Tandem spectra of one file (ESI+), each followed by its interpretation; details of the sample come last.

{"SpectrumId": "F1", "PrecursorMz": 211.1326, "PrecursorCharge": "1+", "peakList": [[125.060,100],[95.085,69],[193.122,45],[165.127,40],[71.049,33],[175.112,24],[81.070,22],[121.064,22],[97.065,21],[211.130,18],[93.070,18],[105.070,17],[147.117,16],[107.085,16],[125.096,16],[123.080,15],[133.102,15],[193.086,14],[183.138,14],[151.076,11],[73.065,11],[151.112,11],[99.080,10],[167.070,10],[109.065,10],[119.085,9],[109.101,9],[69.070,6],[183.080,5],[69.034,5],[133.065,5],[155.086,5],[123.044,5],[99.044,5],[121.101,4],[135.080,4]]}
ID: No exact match. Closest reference: 2-(6-hydroxy-6-methyloctyl)-2H-furan-5-one, CCC(C)(O)CCCCCC1C=CC(=O)O1 ([M+H-H2O]+ 209.1536), shifted by +1.9793 (+O -CH2). That gives C12H19O3+. The formula is firmer than the structure. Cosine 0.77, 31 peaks. RT = 173 s.
Annotated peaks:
- 193.122 C12H17O2+ loss of H2O
- 175.112 C12H15O+ loss of 2 H2O
- 165.127 C11H17O+ loss of CH2O2
- 151.112 C10H15O+ loss of C2H4O2
- 151.076 C9H11O2+ loss of C3H8O
- 147.117 C11H15+ loss of CH2O2 + H2O
- 135.080 C9H11O+ loss of C3H8O2
- 133.102 C10H13+ loss of C2H6O3
- 133.065 C9H9O+ loss of C3H10O2
- 125.096 C8H13O+ loss of C4H6O2
- 125.060 C7H9O2+ loss of C5H10O
- 123.080 C8H11O+ loss of C4H8O2
- 123.044 C7H7O2+ loss of C5H12O
- 121.101 C9H13+ loss of C3H6O3
- 121.064 C8H9O+ loss of C4H10O2
- 119.085 C9H11+ loss of C3H8O3
- 109.101 C8H13+
- 109.065 C7H9O+
- 107.085 C8H11+
- 105.070 C8H9+
- 99.080 C6H11O+
- 99.044 C5H7O2+
- 97.065 C6H9O+
- 95.085 C7H11+
- 93.070 C7H9+
- 81.070 C6H9+
- 73.065 C4H9O+
- 71.049 C4H7O+
- 69.070 C5H9+
- 69.034 C4H5O+

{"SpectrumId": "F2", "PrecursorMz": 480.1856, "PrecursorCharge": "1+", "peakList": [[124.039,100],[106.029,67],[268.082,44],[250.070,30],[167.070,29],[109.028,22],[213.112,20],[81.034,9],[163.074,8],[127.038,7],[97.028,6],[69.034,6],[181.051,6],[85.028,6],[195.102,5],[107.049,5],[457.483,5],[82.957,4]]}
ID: Ion formula C23H30NO10+; adduct and structure open. Confidence 0.99. RT = 169 s.
Annotated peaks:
- 268.082 C12H14NO6+
- 250.070 C12H12NO5+
- 213.112 C11H17O4+
- 195.102 C11H15O3+
- 167.070 C9H11O3+
- 127.038 C6H7O3+
- 124.039 C6H6NO2+
- 109.028 C6H5O2+
- 107.049 C7H7O+
- 106.029 C6H4NO+
- 97.028 C5H5O2+
- 85.028 C4H5O2+
- 81.034 C5H5O+
- 69.034 C4H5O+

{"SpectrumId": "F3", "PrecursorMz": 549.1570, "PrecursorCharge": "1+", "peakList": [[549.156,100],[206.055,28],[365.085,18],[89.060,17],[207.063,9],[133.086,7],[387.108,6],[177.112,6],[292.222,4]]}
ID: Likely formula C24H30O13 ([M+Na]+, ion C24H30NaO13+). Confidence 0.99. RT = 171 s.
Chance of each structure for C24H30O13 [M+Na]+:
- COc1cc(C(=O)OCC2OC(Oc3c(OC)cc(CO)cc3OC)C(O)C(O)C2O)cc(OC)c1O (in silico), p=0.16
- COc1cc(C(=O)OCC2OC(Oc3cc(OC)c(OC)c(OC)c3)C(O)C(O)C2O)cc(OC)c1O, p=0.07
- COc1cc(OC)c(OC2OC(COC(=O)c3cc(OC)c(O)c(OC)c3)C(O)C(O)C2O)c(OC)c1 (in silico), p=0.03
- something else, p=0.74
Annotated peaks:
- 549.156 C24H30NaO13+ (precursor)
- 387.108 C20H19O8+
- 365.085 C15H18NaO9+
- 207.063 C9H12NaO4+
- 206.055 C9H11NaO4+•
- 177.112 C8H17O4+
- 133.086 C6H13O3+
- 89.060 C4H9O2+

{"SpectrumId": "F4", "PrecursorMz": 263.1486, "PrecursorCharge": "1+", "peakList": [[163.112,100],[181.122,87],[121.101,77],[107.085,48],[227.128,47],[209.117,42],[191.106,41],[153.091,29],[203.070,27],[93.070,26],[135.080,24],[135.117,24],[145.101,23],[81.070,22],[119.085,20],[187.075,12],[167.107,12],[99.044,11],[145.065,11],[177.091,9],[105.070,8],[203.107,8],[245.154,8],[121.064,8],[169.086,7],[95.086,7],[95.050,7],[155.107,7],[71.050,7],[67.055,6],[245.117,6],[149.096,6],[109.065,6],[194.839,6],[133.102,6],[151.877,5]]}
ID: Likely formula C12H22O6 ([M+H]+, ion C12H23O6+). Confidence 0.97. RT = 157 s.
Annotated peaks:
- 227.128 C12H19O4+ loss of 2 H2O
- 209.117 C12H17O3+ loss of 3 H2O
- 191.106 C12H15O2+ loss of H8O4
- 181.122 C11H17O2+ loss of CH6O4
- 177.091 C11H13O2+ loss of CH10O4
- 169.086 C9H13O3+ loss of C3H10O3
- 167.107 C10H15O2+ loss of C2H8O4
- 163.112 C11H15O+
- 155.107 C9H15O2+
- 153.091 C9H13O2+
- 149.096 C10H13O+
- 145.101 C11H13+
- 145.065 C10H9O+
- 135.117 C10H15+
- 135.080 C9H11O+
- 133.102 C10H13+
- 121.101 C9H13+
- 121.064 C8H9O+
- 119.085 C9H11+
- 109.065 C7H9O+
- 107.085 C8H11+
- 105.070 C8H9+
- 99.044 C5H7O2+
- 95.086 C7H11+
- 95.050 C6H7O+
- 93.070 C7H9+
- 81.070 C6H9+
- 71.050 C4H7O+
- 67.055 C5H7+

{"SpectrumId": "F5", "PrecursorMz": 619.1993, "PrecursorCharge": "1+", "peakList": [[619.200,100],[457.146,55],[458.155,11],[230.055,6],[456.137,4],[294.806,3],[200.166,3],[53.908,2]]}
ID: Likely formula C28H36O14 ([M+Na]+, ion C28H36NaO14+). Confidence 0.97. RT = 177 s.
Chance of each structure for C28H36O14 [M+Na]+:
- COc1cc(C(=O)C2COC(c3cc(OC)c(OC4OC(CO)C(O)C(O)C4O)c(OC)c3)C2CO)cc(OC)c1O, p=0.16
- COc1cc(C=CCO)cc(OC)c1OC(CO)C(=O)c1cc(OC)c(OC2OC(CO)C(O)C(O)C2O)c(OC)c1 (in silico), p=0.06
- something else, p=0.78
Annotated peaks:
- 619.200 C28H36NaO14+ (precursor)
- 458.155 C22H27NaO9+•
- 457.146 C22H26NaO9+
- 230.055 C11H11NaO4+•

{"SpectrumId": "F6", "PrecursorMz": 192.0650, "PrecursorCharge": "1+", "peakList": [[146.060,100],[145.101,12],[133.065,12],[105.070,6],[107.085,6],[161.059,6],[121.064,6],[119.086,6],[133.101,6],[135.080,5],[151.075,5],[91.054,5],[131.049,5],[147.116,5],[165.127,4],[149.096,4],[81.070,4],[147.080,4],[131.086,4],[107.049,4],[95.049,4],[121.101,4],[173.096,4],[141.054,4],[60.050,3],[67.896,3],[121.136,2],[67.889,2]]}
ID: Likely formula C10H9NO3 ([M+H]+, ion C10H10NO3+). Confidence 0.91. RT = 144 s.
Chance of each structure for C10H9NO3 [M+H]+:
- 5-hydroxyindole-3-acetic acid, O=C(O)Cc1c[nH]c2ccc(O)cc12, p=0.21
- (2-oxo-2,3-dihydro-1H-indol-3-yl)acetic acid, O=C(O)CC1C(O)=Nc2ccccc21, p=0.04
- something else, p=0.75
Annotated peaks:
- 146.060 C9H8NO+ loss of CH2O2
- 133.065 C9H9O+ loss of CHNO2
- 131.049 C9H7O+ loss of CH3NO2
- 121.064 C8H9O+ loss of C2HNO2
- 107.049 C7H7O+ loss of C3H3NO2
- 105.070 C8H9+ loss of C2HNO3
- 95.049 C6H7O+ loss of C4H3NO2
- 91.054 C7H7+

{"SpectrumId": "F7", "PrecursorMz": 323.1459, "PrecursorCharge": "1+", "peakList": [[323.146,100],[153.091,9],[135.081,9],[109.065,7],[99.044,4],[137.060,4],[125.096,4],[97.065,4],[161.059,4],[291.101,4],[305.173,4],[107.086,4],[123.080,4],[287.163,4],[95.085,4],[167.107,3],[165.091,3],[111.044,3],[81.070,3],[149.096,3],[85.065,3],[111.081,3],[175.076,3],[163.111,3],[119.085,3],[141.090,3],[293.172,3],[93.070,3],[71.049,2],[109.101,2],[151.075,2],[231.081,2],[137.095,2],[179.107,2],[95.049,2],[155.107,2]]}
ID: Ion formula C15H24NaO6+; adduct and structure open. This ion alone may not settle the call. Confidence 0.96. RT = 214 s.
Annotated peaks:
- 323.146 C15H24NaO6+ (precursor)
- 179.107 C11H15O2+
- 175.076 C11H11O2+
- 167.107 C10H15O2+
- 165.091 C10H13O2+
- 163.111 C11H15O+
- 161.059 C10H9O2+
- 155.107 C9H15O2+
- 153.091 C9H13O2+
- 151.075 C9H11O2+
- 149.096 C10H13O+
- 141.090 C8H13O2+
- 137.095 C9H13O+
- 137.060 C8H9O2+
- 135.081 C9H11O+
- 125.096 C8H13O+
- 123.080 C8H11O+
- 119.085 C9H11+
- 111.081 C7H11O+
- 111.044 C6H7O2+
- 109.101 C8H13+
- 109.065 C7H9O+
- 107.086 C8H11+
- 99.044 C5H7O2+
- 97.065 C6H9O+
- 95.085 C7H11+
- 95.049 C6H7O+
- 93.070 C7H9+
- 85.065 C5H9O+
- 81.070 C6H9+
- 71.049 C4H7O+

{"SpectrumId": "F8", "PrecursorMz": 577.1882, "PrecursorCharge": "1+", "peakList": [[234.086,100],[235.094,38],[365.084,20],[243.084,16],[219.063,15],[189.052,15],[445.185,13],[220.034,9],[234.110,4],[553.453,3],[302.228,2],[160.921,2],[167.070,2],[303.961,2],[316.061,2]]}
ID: Likely formula C26H34O13 ([M+Na]+, ion C26H34NaO13+). Confidence 0.96. RT = 187 s.
Chance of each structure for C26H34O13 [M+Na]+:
- COc1cc(C(=O)OCC2OC(Oc3c(OC)cc(CCCO)cc3OC)C(O)C(O)C2O)cc(OC)c1O (in silico), p=0.20
- something else, p=0.80
Annotated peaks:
- 445.185 C24H29O8+
- 365.084 C15H18NaO9+
- 243.084 C9H16NaO6+
- 235.094 C11H16NaO4+
- 234.086 C11H15NaO4+•
- 219.063 C10H12NaO4+
- 189.052 C9H10NaO3+

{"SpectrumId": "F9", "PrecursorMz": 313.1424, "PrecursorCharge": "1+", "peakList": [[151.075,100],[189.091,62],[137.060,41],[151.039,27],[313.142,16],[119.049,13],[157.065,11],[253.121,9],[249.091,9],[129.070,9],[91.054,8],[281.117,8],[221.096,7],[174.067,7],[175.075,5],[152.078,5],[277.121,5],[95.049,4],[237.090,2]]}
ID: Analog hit: 1-(4-hydroxy-3-methoxyphenyl)-6-methoxy-2,3-dimethyl-3,4-dihydro-1H-naphthalene-2,7-diol | COc1cc(C2c3cc(O)c(OC)cc3CC(C)C2(C)O)ccc1O | [M+H-H2O]+ | delta -14.0157 | -CH2. Ion formula C19H21O4+. The link is tentative. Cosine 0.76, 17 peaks. RT = 167 s.
Annotated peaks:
- 313.142 C19H21O4+ (precursor)
- 281.117 C18H17O3+ loss of CH4O
- 189.091 C12H13O2+
- 175.075 C11H11O2+
- 157.065 C11H9O+
- 151.075 C9H11O2+
- 137.060 C8H9O2+
- 129.070 C10H9+
- 119.049 C8H7O+
- 91.054 C7H7+

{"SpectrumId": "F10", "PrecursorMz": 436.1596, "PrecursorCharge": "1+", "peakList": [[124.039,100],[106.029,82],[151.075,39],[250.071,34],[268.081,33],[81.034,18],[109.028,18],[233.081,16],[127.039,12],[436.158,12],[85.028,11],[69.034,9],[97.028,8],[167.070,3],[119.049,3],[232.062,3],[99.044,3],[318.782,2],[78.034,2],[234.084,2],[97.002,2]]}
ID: Ion formula C21H26NO9+; adduct and structure open. Class: Organooxygen compounds. Confidence 0.98. RT = 166 s.
Annotated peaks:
- 436.158 C21H26NO9+ (precursor)
- 268.081 C12H14NO6+
- 250.071 C12H12NO5+
- 233.081 C13H13O4+
- 151.075 C9H11O2+
- 127.039 C6H7O3+
- 124.039 C6H6NO2+
- 109.028 C6H5O2+
- 106.029 C6H4NO+
- 97.028 C5H5O2+
- 85.028 C4H5O2+
- 81.034 C5H5O+
- 69.034 C4H5O+

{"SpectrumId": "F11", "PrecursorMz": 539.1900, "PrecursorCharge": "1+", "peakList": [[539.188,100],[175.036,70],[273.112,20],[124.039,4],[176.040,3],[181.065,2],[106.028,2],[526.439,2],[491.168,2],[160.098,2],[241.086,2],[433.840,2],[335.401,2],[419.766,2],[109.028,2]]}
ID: Not annotated. RT = 159 s

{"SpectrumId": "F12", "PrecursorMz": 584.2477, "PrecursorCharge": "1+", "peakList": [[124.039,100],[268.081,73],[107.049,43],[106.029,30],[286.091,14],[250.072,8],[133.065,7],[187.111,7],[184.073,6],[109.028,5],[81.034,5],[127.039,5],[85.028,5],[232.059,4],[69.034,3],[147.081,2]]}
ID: Ion formula C31H38NO10+; adduct and structure open. Confidence 0.98. RT = 218 s.
Annotated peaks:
- 286.091 C12H16NO7+
- 268.081 C12H14NO6+
- 250.072 C12H12NO5+
- 187.111 C13H15O+
- 133.065 C9H9O+
- 127.039 C6H7O3+
- 124.039 C6H6NO2+
- 109.028 C6H5O2+
- 107.049 C7H7O+
- 106.029 C6H4NO+
- 85.028 C4H5O2+
- 81.034 C5H5O+

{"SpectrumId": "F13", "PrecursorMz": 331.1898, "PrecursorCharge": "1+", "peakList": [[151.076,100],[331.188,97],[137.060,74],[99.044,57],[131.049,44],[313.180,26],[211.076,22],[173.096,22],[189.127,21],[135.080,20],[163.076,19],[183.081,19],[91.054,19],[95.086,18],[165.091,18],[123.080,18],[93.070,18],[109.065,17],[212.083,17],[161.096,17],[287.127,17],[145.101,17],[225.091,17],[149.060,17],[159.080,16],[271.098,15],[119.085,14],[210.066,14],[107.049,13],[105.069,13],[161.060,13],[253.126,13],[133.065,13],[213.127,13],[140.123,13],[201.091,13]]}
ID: Ion formula C20H27O4+; adduct and structure open. Confidence 1.00. RT = 234 s.
Annotated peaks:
- 331.188 C20H27O4+ (precursor)
- 313.180 C20H25O3+ loss of H2O
- 287.127 C17H19O4+ loss of C3H8
- 213.127 C15H17O+
- 212.083 C14H12O2+•
- 201.091 C13H13O2+
- 189.127 C13H17O+
- 183.081 C13H11O+
- 173.096 C12H13O+
- 165.091 C10H13O2+
- 163.076 C10H11O2+
- 161.096 C11H13O+
- 161.060 C10H9O2+
- 159.080 C11H11O+
- 151.076 C9H11O2+
- 149.060 C9H9O2+
- 145.101 C11H13+
- 137.060 C8H9O2+
- 135.080 C9H11O+
- 133.065 C9H9O+
- 131.049 C9H7O+
- 123.080 C8H11O+
- 119.085 C9H11+
- 109.065 C7H9O+
- 107.049 C7H7O+
- 105.069 C8H9+
- 99.044 C5H7O2+
- 95.086 C7H11+
- 93.070 C7H9+
- 91.054 C7H7+

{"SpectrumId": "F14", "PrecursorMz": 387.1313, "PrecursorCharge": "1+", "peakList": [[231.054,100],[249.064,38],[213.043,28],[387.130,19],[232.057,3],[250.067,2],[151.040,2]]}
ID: Unknown. RT = 163 s

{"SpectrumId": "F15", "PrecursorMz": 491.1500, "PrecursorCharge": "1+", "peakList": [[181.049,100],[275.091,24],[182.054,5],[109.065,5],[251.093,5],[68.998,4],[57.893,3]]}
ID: Not annotated. RT = 207 s

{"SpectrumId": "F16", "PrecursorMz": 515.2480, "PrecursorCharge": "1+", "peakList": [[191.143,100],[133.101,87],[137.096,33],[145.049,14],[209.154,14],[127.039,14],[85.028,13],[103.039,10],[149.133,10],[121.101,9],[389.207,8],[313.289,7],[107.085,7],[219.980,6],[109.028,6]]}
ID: Ion formula C25H39O11+; adduct and structure open. Confidence 1.00. RT = 209 s.
Annotated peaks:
- 209.154 C13H21O2+
- 191.143 C13H19O+
- 149.133 C11H17+
- 145.049 C6H9O4+
- 137.096 C9H13O+
- 133.101 C10H13+
- 127.039 C6H7O3+
- 121.101 C9H13+
- 109.028 C6H5O2+
- 107.085 C8H11+
- 103.039 C4H7O3+
- 85.028 C4H5O2+

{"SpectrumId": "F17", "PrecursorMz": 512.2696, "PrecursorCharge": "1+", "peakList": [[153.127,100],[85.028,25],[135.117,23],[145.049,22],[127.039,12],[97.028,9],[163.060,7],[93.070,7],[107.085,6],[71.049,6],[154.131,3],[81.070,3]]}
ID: Likely formula C22H38O12 ([M+NH4]+, ion C22H42NO12+). Confidence 0.99. RT = 172 s.
Annotated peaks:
- 163.060 C6H11O5+
- 153.127 C10H17O+
- 145.049 C6H9O4+
- 135.117 C10H15+
- 127.039 C6H7O3+
- 107.085 C8H11+
- 97.028 C5H5O2+
- 93.070 C7H9+
- 85.028 C4H5O2+
- 71.049 C4H7O+

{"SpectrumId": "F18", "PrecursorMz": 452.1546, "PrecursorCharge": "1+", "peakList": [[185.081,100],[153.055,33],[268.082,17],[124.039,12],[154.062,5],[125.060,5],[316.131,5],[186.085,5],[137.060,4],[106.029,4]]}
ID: Likely formula C21H25NO10 ([M+H]+, ion C21H26NO10+). Confidence 0.90. RT = 188 s.
Chance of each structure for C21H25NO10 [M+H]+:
- COc1cc(OC2OC(COC(=O)c3cccnc3)C(O)C(O)C2O)cc(OC)c1OC (in silico), p=0.22
- something else, p=0.78
Annotated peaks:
- 268.082 C12H14NO6+
- 185.081 C9H13O4+
- 153.055 C8H9O3+
- 125.060 C7H9O2+
- 124.039 C6H6NO2+

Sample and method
Species: Homo sapiens
Instrument: Q Exactive
Preparation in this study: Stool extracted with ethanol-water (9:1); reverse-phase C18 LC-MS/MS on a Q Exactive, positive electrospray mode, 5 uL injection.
Time: visit 1
Material: stool
Method: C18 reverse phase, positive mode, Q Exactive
Extract: ethanol-water (9:1)
Treatment: baseline (normal sleep)
Dataset: ONR Primary - Stool
